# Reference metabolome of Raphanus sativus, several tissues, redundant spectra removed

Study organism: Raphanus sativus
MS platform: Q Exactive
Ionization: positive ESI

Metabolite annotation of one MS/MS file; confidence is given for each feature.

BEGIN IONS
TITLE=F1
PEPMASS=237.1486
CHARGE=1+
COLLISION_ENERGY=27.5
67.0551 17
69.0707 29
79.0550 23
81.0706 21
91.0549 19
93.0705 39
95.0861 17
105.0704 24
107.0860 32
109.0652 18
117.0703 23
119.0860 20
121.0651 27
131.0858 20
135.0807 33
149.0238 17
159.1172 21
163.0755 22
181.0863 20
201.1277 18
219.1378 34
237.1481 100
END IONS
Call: Composition C14H21O3+; not identified further.
Peak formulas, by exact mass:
m/z 67.0551 C5H7+
m/z 69.0707 C5H9+
m/z 79.0550 C6H7+
m/z 81.0706 C6H9+
m/z 91.0549 C7H7+
m/z 93.0705 C7H9+
m/z 95.0861 C7H11+
m/z 105.0704 C8H9+
m/z 107.0860 C8H11+
m/z 109.0652 C7H9O+
m/z 117.0703 C9H9+
m/z 119.0860 C9H11+
m/z 121.0651 C8H9O+
m/z 131.0858 C10H11+
m/z 135.0807 C9H11O+
m/z 159.1172 C12H15+ loss of C2H6O3
m/z 163.0755 C10H11O2+ loss of C4H10O
m/z 181.0863 C10H13O3+ loss of C4H8
m/z 201.1277 C14H17O+ loss of 2 H2O
m/z 219.1378 C14H19O2+ loss of H2O
m/z 237.1481 C14H21O3+ (precursor)

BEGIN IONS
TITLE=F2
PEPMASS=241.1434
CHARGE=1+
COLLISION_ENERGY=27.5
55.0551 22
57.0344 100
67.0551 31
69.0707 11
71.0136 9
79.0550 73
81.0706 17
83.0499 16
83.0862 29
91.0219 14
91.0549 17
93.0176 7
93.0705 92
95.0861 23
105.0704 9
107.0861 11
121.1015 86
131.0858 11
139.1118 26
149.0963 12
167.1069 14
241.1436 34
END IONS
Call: Composition C13H21O4+; not identified further.
Peak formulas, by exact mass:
m/z 55.0551 C4H7+
m/z 57.0344 C3H5O+
m/z 67.0551 C5H7+
m/z 69.0707 C5H9+
m/z 71.0136 C3H3O2+
m/z 79.0550 C6H7+
m/z 81.0706 C6H9+
m/z 83.0499 C5H7O+
m/z 83.0862 C6H11+
m/z 91.0549 C7H7+
m/z 93.0176 C2H5O4+
m/z 93.0705 C7H9+
m/z 95.0861 C7H11+
m/z 105.0704 C8H9+
m/z 107.0861 C8H11+
m/z 121.1015 C9H13+
m/z 131.0858 C10H11+
m/z 139.1118 C9H15O+
m/z 149.0963 C10H13O+ loss of C3H8O3
m/z 167.1069 C10H15O2+ loss of C3H6O2
m/z 241.1436 C13H21O4+ (precursor)

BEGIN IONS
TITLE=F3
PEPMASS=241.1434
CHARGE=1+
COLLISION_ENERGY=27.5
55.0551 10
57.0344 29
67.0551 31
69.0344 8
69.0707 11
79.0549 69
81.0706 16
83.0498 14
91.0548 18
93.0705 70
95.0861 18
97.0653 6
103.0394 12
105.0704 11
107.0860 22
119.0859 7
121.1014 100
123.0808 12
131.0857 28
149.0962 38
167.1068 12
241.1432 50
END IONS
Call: Composition C13H21O4+; not identified further.
Peak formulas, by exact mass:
m/z 55.0551 C4H7+
m/z 57.0344 C3H5O+
m/z 67.0551 C5H7+
m/z 69.0344 C4H5O+
m/z 69.0707 C5H9+
m/z 79.0549 C6H7+
m/z 81.0706 C6H9+
m/z 83.0498 C5H7O+
m/z 91.0548 C7H7+
m/z 93.0705 C7H9+
m/z 95.0861 C7H11+
m/z 97.0653 C6H9O+
m/z 103.0394 C4H7O3+
m/z 105.0704 C8H9+
m/z 107.0860 C8H11+
m/z 119.0859 C9H11+
m/z 121.1014 C9H13+
m/z 123.0808 C8H11O+
m/z 131.0857 C10H11+
m/z 149.0962 C10H13O+ loss of C3H8O3
m/z 167.1068 C10H15O2+ loss of C3H6O2
m/z 241.1432 C13H21O4+ (precursor)

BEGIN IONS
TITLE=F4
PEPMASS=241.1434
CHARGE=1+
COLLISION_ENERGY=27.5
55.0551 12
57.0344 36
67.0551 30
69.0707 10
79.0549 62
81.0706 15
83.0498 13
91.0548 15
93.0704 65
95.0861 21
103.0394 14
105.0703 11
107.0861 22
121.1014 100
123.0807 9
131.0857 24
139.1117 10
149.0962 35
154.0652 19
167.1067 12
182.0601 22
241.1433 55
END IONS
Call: Composition C13H21O4+; not identified further.
Peak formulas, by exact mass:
m/z 55.0551 C4H7+
m/z 57.0344 C3H5O+
m/z 67.0551 C5H7+
m/z 69.0707 C5H9+
m/z 79.0549 C6H7+
m/z 81.0706 C6H9+
m/z 83.0498 C5H7O+
m/z 91.0548 C7H7+
m/z 93.0704 C7H9+
m/z 95.0861 C7H11+
m/z 103.0394 C4H7O3+
m/z 105.0703 C8H9+
m/z 107.0861 C8H11+
m/z 121.1014 C9H13+
m/z 123.0807 C8H11O+
m/z 131.0857 C10H11+
m/z 139.1117 C9H15O+
m/z 149.0962 C10H13O+ loss of C3H8O3
m/z 167.1067 C10H15O2+ loss of C3H6O2
m/z 241.1433 C13H21O4+ (precursor)

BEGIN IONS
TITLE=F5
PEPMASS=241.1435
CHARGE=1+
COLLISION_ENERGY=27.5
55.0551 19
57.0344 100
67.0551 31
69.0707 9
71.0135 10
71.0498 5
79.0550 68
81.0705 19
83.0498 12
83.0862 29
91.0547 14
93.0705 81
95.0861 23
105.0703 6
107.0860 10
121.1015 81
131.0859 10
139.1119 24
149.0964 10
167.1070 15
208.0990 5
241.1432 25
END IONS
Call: Composition C13H21O4+; not identified further.
Peak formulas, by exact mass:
m/z 55.0551 C4H7+
m/z 57.0344 C3H5O+
m/z 67.0551 C5H7+
m/z 69.0707 C5H9+
m/z 71.0135 C3H3O2+
m/z 71.0498 C4H7O+
m/z 79.0550 C6H7+
m/z 81.0705 C6H9+
m/z 83.0498 C5H7O+
m/z 83.0862 C6H11+
m/z 91.0547 C7H7+
m/z 93.0705 C7H9+
m/z 95.0861 C7H11+
m/z 105.0703 C8H9+
m/z 107.0860 C8H11+
m/z 121.1015 C9H13+
m/z 131.0859 C10H11+
m/z 139.1119 C9H15O+
m/z 149.0964 C10H13O+ loss of C3H8O3
m/z 167.1070 C10H15O2+ loss of C3H6O2
m/z 241.1432 C13H21O4+ (precursor)

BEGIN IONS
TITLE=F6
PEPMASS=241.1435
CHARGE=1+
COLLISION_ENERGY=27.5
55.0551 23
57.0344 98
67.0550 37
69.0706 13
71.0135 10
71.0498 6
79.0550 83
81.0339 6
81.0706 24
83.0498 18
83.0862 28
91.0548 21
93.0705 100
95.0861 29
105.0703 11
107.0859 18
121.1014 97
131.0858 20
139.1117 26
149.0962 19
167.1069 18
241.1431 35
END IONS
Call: Composition C13H21O4+; not identified further.
Peak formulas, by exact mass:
m/z 55.0551 C4H7+
m/z 57.0344 C3H5O+
m/z 67.0550 C5H7+
m/z 69.0706 C5H9+
m/z 71.0135 C3H3O2+
m/z 71.0498 C4H7O+
m/z 79.0550 C6H7+
m/z 81.0339 C5H5O+
m/z 81.0706 C6H9+
m/z 83.0498 C5H7O+
m/z 83.0862 C6H11+
m/z 91.0548 C7H7+
m/z 93.0705 C7H9+
m/z 95.0861 C7H11+
m/z 105.0703 C8H9+
m/z 107.0859 C8H11+
m/z 121.1014 C9H13+
m/z 131.0858 C10H11+
m/z 139.1117 C9H15O+
m/z 149.0962 C10H13O+ loss of C3H8O3
m/z 167.1069 C10H15O2+ loss of C3H6O2
m/z 241.1431 C13H21O4+ (precursor)

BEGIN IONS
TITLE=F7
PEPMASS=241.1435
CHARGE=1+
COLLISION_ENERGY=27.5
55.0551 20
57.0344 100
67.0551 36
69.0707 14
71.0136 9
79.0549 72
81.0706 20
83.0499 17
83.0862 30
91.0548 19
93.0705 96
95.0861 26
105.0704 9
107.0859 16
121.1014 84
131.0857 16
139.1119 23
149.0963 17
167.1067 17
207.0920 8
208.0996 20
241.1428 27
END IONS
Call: Composition C13H21O4+; not identified further.
Peak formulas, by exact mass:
m/z 55.0551 C4H7+
m/z 57.0344 C3H5O+
m/z 67.0551 C5H7+
m/z 69.0707 C5H9+
m/z 71.0136 C3H3O2+
m/z 79.0549 C6H7+
m/z 81.0706 C6H9+
m/z 83.0499 C5H7O+
m/z 83.0862 C6H11+
m/z 91.0548 C7H7+
m/z 93.0705 C7H9+
m/z 95.0861 C7H11+
m/z 105.0704 C8H9+
m/z 107.0859 C8H11+
m/z 121.1014 C9H13+
m/z 131.0857 C10H11+
m/z 139.1119 C9H15O+
m/z 149.0963 C10H13O+ loss of C3H8O3
m/z 167.1067 C10H15O2+ loss of C3H6O2
m/z 241.1428 C13H21O4+ (precursor)

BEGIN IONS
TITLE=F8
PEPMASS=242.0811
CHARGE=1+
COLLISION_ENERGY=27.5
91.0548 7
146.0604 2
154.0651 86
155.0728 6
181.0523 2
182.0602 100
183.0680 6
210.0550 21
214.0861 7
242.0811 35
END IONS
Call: Ion C14H12NO3+, likely [M+H]+ of C14H11NO3; structure open.
Peak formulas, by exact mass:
m/z 91.0548 C7H7+
m/z 154.0651 C11H8N+ loss of C3H4O3
m/z 182.0602 C12H8NO+ loss of C2H4O2
m/z 210.0550 C13H8NO2+ loss of CH4O
m/z 214.0861 C13H12NO2+ loss of CO
m/z 242.0811 C14H12NO3+ (precursor)
